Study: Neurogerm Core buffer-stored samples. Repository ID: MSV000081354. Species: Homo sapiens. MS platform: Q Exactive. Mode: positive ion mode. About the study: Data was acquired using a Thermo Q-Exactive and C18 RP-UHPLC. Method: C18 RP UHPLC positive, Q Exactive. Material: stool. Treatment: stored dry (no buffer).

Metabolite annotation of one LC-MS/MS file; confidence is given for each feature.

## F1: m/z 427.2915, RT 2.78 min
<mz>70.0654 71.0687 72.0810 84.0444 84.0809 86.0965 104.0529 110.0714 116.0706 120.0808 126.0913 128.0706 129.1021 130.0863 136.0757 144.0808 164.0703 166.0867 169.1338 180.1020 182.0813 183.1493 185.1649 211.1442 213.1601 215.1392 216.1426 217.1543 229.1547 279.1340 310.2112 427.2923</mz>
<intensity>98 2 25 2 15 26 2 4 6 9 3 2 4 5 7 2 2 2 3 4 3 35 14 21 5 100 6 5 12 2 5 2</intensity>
<assignment>"C4H8N+" "" "C4H10N+" "" "C5H10N+" "C5H12N+" "" "" "C5H10NO2+" "C8H10N+" "" "" "C6H13N2O+" "C6H12NO2+" "C8H10NO+" "" "" "" "" "C10H14NO2+" "" "C10H19N2O+" "C10H21N2O+" "C11H19N2O2+" "C11H21N2O2+" "C10H19N2O3+" "" "C10H21N2O3+" "C11H21N2O3+" "" "C16H28N3O3+" "C21H39N4O5+ (precursor)"</assignment>
Result: C21H39N4O5+; most likely C21H38N4O5 as [M+H]+. No structure assigned. Class: Polypeptides. Estimated probability 0.94.
Ranked candidates for C21H38N4O5 [M+H]+: CC(C)CC(NC(=O)C(N)C(C)C)C(=O)N1CCCC1C(=O)NC(C(=O)O)C(C)C (0.15) | CCC(C)C(NC(=O)C(N)C(C)C)C(=O)N1CCCC1C(=O)NC(C(=O)O)C(C)C (in silico) (0.07) | something else (0.78)

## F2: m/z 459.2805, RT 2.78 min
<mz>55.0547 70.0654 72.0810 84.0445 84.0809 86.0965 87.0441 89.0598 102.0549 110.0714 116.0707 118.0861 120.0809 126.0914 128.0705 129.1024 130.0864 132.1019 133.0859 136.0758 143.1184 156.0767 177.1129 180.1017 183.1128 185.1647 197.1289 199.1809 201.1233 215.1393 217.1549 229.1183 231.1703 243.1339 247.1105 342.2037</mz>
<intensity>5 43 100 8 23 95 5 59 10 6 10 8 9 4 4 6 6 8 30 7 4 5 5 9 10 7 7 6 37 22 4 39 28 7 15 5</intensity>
<assignment>"C4H7+" "C4H8N+" "C4H10N+" "C4H6NO+" "C5H10N+" "C5H12N+" "C4H7O2+" "C4H9O2+" "C4H8NO2+" "C5H8N3+" "C5H10NO2+" "C5H12NO2+" "C8H10N+" "" "C6H10NO2+" "C6H13N2O+" "C6H12NO2+" "C6H14NO2+" "C6H13O3+" "C8H10NO+" "C7H15N2O+" "C6H10N3O2+" "" "C10H14NO2+" "C9H15N2O2+" "C10H21N2O+" "C10H17N2O2+" "C11H23N2O+" "C9H17N2O3+" "C10H19N2O3+" "C10H21N2O3+" "C10H17N2O4+" "C11H23N2O3+" "C11H19N2O4+" "" ""</assignment>
Result: C21H39N4O7+; most likely C21H38N4O7 as [M+H]+. No structure assigned. Class: Polypeptides. Estimated probability 0.96.
Ranked candidates for C21H38N4O7 [M+H]+: CC(C)CC(NC(=O)C(NC(=O)C(N)CCC(=O)O)C(C)C)C(=O)NC(C(=O)O)C(C)C (in silico) (0.16) | something else (0.84)

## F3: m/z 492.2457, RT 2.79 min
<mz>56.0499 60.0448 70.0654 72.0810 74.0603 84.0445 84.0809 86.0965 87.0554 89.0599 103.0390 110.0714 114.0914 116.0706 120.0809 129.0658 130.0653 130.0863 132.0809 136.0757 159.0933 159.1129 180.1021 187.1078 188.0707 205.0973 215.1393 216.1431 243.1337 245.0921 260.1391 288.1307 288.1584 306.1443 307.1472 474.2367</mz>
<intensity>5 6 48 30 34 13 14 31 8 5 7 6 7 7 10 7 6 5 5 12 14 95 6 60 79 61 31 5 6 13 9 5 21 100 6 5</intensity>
<assignment>"C3H6N+" "C2H6NO+" "C4H8N+" "C4H10N+" "C3H8NO+" "C4H6NO+" "C5H10N+" "C5H12N+" "C3H7N2O+" "C4H9O2+" "C4H7O3+" "C5H8N3+" "C6H12NO+" "C5H10NO2+" "C8H10N+" "C5H9N2O2+" "C9H8N+" "C6H12NO2+" "C9H10N+" "C8H10NO+" "" "C7H15N2O2+" "C10H14NO2+" "C8H15N2O3+" "C11H10NO2+" "C11H13N2O2+" "C10H19N2O3+" "" "C11H19N2O4+" "C13H13N2O3+" "C14H18N3O2+" "C10H18N5O5+" "C17H22NO3+" "C15H20N3O4+" "" "C23H32N5O6+ (loss of H2O)"</assignment>
Result: C23H34N5O7+; most likely C23H33N5O7 as [M+H]+. No structure assigned. Estimated probability 0.99.
Ranked candidates for C23H33N5O7 [M+H]+: CC(C)C(NC(=O)C(N)CO)C(=O)NC(C(=O)NC(Cc1c[nH]c2ccccc12)C(=O)O)C(C)O (in silico) (0.21) | something else (0.79)

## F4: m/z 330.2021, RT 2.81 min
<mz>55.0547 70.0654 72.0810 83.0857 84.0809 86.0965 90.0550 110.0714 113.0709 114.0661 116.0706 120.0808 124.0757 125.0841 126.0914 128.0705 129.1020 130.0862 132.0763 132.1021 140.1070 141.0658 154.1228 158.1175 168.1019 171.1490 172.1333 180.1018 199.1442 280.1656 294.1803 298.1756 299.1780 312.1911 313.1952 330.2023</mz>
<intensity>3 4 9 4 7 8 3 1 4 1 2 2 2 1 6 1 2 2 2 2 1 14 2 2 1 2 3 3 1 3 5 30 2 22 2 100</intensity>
<assignment>"C4H7+" "C4H8N+" "C4H10N+" "C6H11+" "C5H10N+" "C5H12N+" "C3H8NO2+" "" "C5H9N2O+" "C4H8N3O+" "C5H10NO2+" "C8H10N+" "C7H10NO+" "" "C7H12NO+" "C6H10NO2+" "C6H13N2O+" "C6H12NO2+" "C4H10N3O2+" "C6H14NO2+" "C8H14NO+" "C6H9N2O2+" "C9H16NO+" "C8H16NO2+" "C9H14NO2+" "C9H19N2O+" "C9H18NO2+" "C10H14NO2+" "" "C14H22N3O3+ (loss of CH6O2)" "C15H24N3O3+ (loss of 2 H2O)" "C14H24N3O4+ (loss of CH4O)" "" "C15H26N3O4+ (loss of H2O)" "" "C15H28N3O5+ (precursor)"</assignment>
Result: Ion formula C15H28N3O5+; adduct and structure open. Estimated probability 0.97.

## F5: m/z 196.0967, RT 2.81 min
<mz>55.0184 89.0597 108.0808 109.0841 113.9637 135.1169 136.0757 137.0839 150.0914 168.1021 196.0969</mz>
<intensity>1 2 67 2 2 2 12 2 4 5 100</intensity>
<assignment>"" "" "C7H10N+ (loss of C3H4O3)" "" "" "" "C8H10NO+ (loss of C2H4O2)" "" "C9H12NO+ (loss of CH2O2)" "C9H14NO2+ (loss of CO)" "C10H14NO3+ (precursor)"</assignment>
Result: Ion formula C10H14NO3+; adduct and structure open. Estimated probability 1.00.

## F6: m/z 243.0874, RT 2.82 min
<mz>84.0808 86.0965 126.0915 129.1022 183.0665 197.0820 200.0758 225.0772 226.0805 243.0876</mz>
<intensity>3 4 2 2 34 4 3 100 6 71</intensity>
<assignment>"" "" "" "" "C10H7N4+ (loss of C2H4O2)" "C11H9N4+ (loss of CH2O2)" "" "C12H9N4O+ (loss of H2O)" "" "C12H11N4O2+ (precursor)"</assignment>
Result: C12H11N4O2+; most likely C12H10N4O2 as [M+H]+. No structure assigned. Estimated probability 0.99.
Ranked candidates for C12H10N4O2 [M+H]+: 3-([1,2,4]triazolo[3,4-a]phthalazin-3-yl)propanoic acid, O=C(O)CCc1nnc2c3ccccc3cnn12 (0.12) | 3-([1,2,4]triazolo[1,5-c]quinazolin-2-yl)propanoic acid, O=C(O)CCc1nc2c3ccccc3ncn2n1 (0.04) | something else (0.84)

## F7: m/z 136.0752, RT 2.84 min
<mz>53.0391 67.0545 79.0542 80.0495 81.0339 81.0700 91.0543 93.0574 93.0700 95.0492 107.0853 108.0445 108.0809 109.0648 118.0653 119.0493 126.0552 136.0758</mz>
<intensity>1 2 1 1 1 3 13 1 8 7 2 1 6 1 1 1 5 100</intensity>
<assignment>"C4H5+ (loss of C4H5NO)" "C5H7+ (loss of C3H3NO)" "C6H7+ (loss of C2H3NO)" "C5H6N+ (loss of C3H4O)" "C5H5O+ (loss of C3H5N)" "C6H9+ (loss of C2HNO)" "C7H7+ (loss of CH3NO)" "" "C7H9+ (loss of HNCO)" "C6H7O+ (loss of C2H3N)" "" "C6H6NO+ (loss of C2H4)" "C7H10N+ (loss of CO)" "C7H9O+ (loss of HCN)" "C8H8N+ (loss of H2O)" "C8H7O+ (loss of NH3)" "" "C8H10NO+ (precursor)"</assignment>
Result: Ion formula C8H10NO+; adduct and structure open. Estimated probability 1.00.

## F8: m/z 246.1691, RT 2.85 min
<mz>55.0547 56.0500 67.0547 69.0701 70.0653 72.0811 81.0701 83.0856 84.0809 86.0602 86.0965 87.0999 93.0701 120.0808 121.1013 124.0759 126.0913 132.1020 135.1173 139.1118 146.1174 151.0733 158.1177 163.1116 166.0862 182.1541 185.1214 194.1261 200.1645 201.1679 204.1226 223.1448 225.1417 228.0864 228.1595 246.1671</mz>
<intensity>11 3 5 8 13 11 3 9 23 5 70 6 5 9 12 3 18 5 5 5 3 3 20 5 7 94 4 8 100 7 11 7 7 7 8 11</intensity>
<assignment>"C4H7+" "" "C5H7+" "C5H9+" "C4H8N+" "C4H10N+" "" "C6H11+" "C5H10N+" "C4H8NO+" "C5H12N+" "" "C7H9+" "C8H10N+" "C9H13+" "" "C7H12NO+" "C6H14NO2+" "C10H15+" "C9H15O+" "" "" "C8H16NO2+ (loss of C4H8O2)" "C11H15O+ (loss of CH9NO3)" "C9H12NO2+ (loss of C3H12O2)" "C11H20NO+ (loss of CH2O2 + H2O)" "" "" "C11H22NO2+ (loss of CH2O2)" "" "C9H18NO4+ (loss of C3H6)" "" "" "" "C12H22NO3+ (loss of H2O)" "C12H24NO4+ (precursor)"</assignment>
Result: Ion formula C12H24NO4+; adduct and structure open. Class: Carboxylic acids and derivatives. Estimated probability 1.00.

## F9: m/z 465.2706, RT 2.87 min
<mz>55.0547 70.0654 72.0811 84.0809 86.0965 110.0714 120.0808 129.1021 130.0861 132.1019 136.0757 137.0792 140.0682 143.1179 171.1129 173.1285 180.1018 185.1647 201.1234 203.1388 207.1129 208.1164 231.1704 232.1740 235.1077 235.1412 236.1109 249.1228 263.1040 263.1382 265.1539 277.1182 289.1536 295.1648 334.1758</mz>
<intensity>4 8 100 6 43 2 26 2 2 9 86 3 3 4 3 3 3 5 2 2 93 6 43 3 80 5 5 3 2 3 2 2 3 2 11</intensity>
<assignment>"" "C4H8N+" "C4H10N+" "C5H10N+" "C5H12N+" "" "C8H10N+" "" "" "C6H14NO2+" "C8H10NO+" "" "" "C7H15N2O+" "" "" "" "C10H21N2O+" "" "" "C11H15N2O2+" "" "C11H23N2O3+" "" "C12H15N2O3+" "" "" "" "" "" "" "" "" "" "C17H24N3O4+"</assignment>
Result: C23H37N4O6+; most likely C23H36N4O6 as [M+H]+. No structure assigned. Estimated probability 0.99.

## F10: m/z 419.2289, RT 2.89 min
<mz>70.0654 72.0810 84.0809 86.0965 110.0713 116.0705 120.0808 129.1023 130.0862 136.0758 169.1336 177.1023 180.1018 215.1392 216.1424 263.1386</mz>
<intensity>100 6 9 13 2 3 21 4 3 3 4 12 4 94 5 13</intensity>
<assignment>"C4H8N+" "C4H10N+" "C5H10N+" "C5H12N+" "" "" "C8H10N+" "C6H13N2O+" "" "" "" "C10H13N2O+" "" "C10H19N2O3+" "" "C14H19N2O3+"</assignment>
Result: C21H31N4O5+; most likely C21H30N4O5 as [M+H]+. No structure assigned. Class: Polypeptides. Estimated probability 0.98.
Ranked candidates for C21H30N4O5 [M+H]+: CC(C)C(NC(=O)C1CCCN1C(=O)C(Cc1ccccc1)NC(=O)CN)C(=O)O (in silico) (0.22) | something else (0.78)

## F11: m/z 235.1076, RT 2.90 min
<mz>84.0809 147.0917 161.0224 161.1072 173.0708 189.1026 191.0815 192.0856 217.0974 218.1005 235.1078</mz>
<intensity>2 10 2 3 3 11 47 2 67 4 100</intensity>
<assignment>"" "C9H11N2+ (loss of C3H4O3)" "" "C10H13N2+ (loss of C2H2O3)" "C10H9N2O+ (loss of C2H6O2)" "C11H13N2O+ (loss of CH2O2)" "C10H11N2O2+ (loss of C2H4O)" "" "C12H13N2O2+ (loss of H2O)" "" "C12H15N2O3+ (precursor)"</assignment>
Result: Ion formula C12H15N2O3+; adduct and structure open. Estimated probability 1.00.

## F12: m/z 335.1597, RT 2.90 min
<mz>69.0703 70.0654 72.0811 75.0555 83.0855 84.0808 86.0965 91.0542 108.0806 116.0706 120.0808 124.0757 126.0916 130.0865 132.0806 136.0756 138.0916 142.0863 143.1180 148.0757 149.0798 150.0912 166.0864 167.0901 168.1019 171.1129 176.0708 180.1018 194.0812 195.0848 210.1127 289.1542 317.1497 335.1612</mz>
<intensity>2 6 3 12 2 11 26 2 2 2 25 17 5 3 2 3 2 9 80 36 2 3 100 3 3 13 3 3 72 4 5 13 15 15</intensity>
<assignment>"" "C4H8N+" "" "C2H7N2O+" "" "C5H10N+" "C5H12N+" "" "" "" "C8H10N+" "C7H10NO+" "C7H12NO+" "" "" "" "" "C7H12NO2+" "C7H15N2O+" "C9H10NO+" "" "" "C9H12NO2+" "" "" "C8H15N2O2+" "" "" "C10H12NO3+" "" "C11H16NO3+" "C16H21N2O3+ (loss of CH2O2)" "C17H21N2O4+ (loss of H2O)" "C17H23N2O5+ (precursor)"</assignment>
Result: C17H23N2O5+; most likely C17H22N2O5 as [M+H]+. No structure assigned. Estimated probability 0.79.

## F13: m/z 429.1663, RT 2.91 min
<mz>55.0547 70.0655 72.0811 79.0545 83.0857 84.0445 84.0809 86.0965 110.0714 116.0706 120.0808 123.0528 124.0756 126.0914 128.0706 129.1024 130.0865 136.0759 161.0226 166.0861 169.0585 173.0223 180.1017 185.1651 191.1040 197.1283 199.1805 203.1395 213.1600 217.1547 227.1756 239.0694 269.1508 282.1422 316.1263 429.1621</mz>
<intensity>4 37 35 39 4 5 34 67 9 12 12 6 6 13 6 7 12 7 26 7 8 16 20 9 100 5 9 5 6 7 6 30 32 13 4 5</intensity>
<assignment>"C4H7+" "C4H8N+" "C4H10N+" "C6H7+" "C6H11+" "C4H6NO+" "C5H10N+" "C5H12N+" "C5H8N3+" "" "C8H10N+" "" "C7H10NO+" "C7H12NO+" "" "C6H13N2O+" "" "C8H10NO+" "C4H6ClN4O+" "" "" "C5H6ClN4O+" "C5H15ClN5+" "" "C8H11N6+" "" "" "" "" "" "" "C10H12ClN4O+" "C14H17N6+" "" "" "C18H22ClN10O+ (precursor)"</assignment>
Result: C18H22ClN10O+; most likely C18H21ClN10O as [M+H]+. No structure assigned. Class: Nucleoside and nucleotide analogues. Estimated probability 0.91.
Ranked candidates for C18H21ClN10O [M+H]+: Nc1nc(Cl)c(N)c(OCC2C=CC(n3cnc4c(NC5CC5)nc(N)nc43)C2)n1 (0.53) | Nc1nc(N)c(Cl)c(OCC2C=CC(n3cnc4c(NC5CC5)nc(N)nc43)C2)n1 (in silico) (0.05) | something else (0.42)

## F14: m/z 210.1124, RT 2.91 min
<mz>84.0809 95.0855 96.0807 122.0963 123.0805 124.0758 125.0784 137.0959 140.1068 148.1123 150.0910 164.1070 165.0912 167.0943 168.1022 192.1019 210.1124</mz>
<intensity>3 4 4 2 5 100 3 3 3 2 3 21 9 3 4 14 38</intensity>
<assignment>"" "C7H11+" "C6H10N+" "" "C8H11O+ (loss of C3H5NO2)" "C7H10NO+ (loss of C4H6O2)" "" "" "" "" "" "C10H14NO+ (loss of CH2O2)" "C10H13O2+ (loss of CH3NO)" "" "C9H14NO2+ (loss of C2H2O)" "C11H14NO2+ (loss of H2O)" "C11H16NO3+ (precursor)"</assignment>
Result: C11H16NO3+; most likely C11H15NO3 as [M+H]+. No structure assigned. Estimated probability 0.79.

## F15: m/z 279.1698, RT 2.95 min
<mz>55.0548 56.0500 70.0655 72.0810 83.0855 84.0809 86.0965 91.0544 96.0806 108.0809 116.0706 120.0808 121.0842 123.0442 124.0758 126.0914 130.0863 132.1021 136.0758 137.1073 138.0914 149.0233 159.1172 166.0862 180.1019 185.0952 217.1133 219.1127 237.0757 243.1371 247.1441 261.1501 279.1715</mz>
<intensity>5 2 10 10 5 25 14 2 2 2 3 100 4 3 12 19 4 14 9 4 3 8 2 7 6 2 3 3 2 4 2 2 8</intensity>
<assignment>"C4H7+" "" "C4H8N+" "C4H10N+" "C6H11+" "C5H10N+" "C5H12N+" "" "" "" "" "C8H10N+" "" "" "C7H10NO+" "C7H12NO+" "" "C6H14NO2+" "C8H10NO+" "C8H13N2+" "" "C8H5O3+" "" "C9H12NO2+" "C10H14NO2+ (loss of C5H9NO)" "" "" "" "" "" "" "" "C15H23N2O3+ (precursor)"</assignment>
Result: C15H23N2O3+; most likely C15H22N2O3 as [M+H]+. No structure assigned. Class: Carboxylic acids and derivatives. Estimated probability 0.95.
Ranked candidates for C15H22N2O3 [M+H]+: Phenylalanylisoleucine, CCC(C)C(NC(=O)C(N)Cc1ccccc1)C(=O)O (0.05) | H-Phe-Leu-OH, CC(C)CC(NC(=O)C(N)Cc1ccccc1)C(=O)O (0.04) | H-Leu-Phe-OH, CC(C)CC(N)C(=O)NC(Cc1ccccc1)C(=O)O (0.04) | something else (0.87)

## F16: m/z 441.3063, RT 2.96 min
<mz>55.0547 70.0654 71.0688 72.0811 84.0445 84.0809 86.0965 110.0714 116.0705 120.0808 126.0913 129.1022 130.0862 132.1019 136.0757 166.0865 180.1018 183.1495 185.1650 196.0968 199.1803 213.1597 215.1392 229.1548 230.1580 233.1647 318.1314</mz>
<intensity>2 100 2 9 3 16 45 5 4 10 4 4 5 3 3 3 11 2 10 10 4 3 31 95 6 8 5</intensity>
<assignment>"" "C4H8N+" "" "C4H10N+" "" "C5H10N+" "C5H12N+" "C5H8N3+" "C5H10NO2+" "C8H10N+" "" "" "C6H12NO2+" "" "" "" "C10H14NO2+" "" "C10H21N2O+" "C10H14NO3+" "" "" "C10H19N2O3+" "C11H21N2O3+" "" "C14H21N2O+" ""</assignment>
Result: C22H41N4O5+; most likely C22H40N4O5 as [M+H]+. No structure assigned. Estimated probability 0.97.

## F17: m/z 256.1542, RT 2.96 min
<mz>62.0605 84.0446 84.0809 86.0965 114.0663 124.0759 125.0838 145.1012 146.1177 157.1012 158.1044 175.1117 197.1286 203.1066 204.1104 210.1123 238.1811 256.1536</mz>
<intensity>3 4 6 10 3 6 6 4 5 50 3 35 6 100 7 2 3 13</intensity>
<assignment>"" "" "" "" "" "" "" "" "" "C12H13+ (loss of CH9NO4)" "" "C12H15O+ (loss of CH7NO3)" "" "C13H15O2+ (loss of 2 H2O + NH3)" "" "" "" "C13H22NO4+ (precursor)"</assignment>
Result: C13H22NO4+; most likely C13H18O4 as [M+NH4]+. No structure assigned. Estimated probability 0.95.

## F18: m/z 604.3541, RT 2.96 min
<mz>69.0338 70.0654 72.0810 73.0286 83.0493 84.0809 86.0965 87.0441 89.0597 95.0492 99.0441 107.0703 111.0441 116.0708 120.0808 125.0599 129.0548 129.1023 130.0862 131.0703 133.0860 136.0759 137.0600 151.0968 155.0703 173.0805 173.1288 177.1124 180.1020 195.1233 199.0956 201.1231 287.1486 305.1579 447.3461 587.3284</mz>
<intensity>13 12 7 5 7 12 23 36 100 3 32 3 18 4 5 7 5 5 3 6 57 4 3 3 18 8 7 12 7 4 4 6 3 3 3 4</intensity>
<assignment>"C4H5O+" "" "" "C3H5O2+" "C5H7O+" "" "" "C4H7O2+" "C4H9O2+" "" "C5H7O2+" "" "C6H7O2+" "" "" "C7H9O2+" "C6H9O3+" "" "" "C6H11O3+" "C6H13O3+" "" "" "" "C8H11O3+" "C8H13O4+" "" "C8H17O4+" "C10H14NO2+" "" "" "" "" "" "" "C26H51O14+ (loss of NH3)"</assignment>
Result: Ion formula C26H54NO14+; adduct and structure open. Estimated probability 0.97.
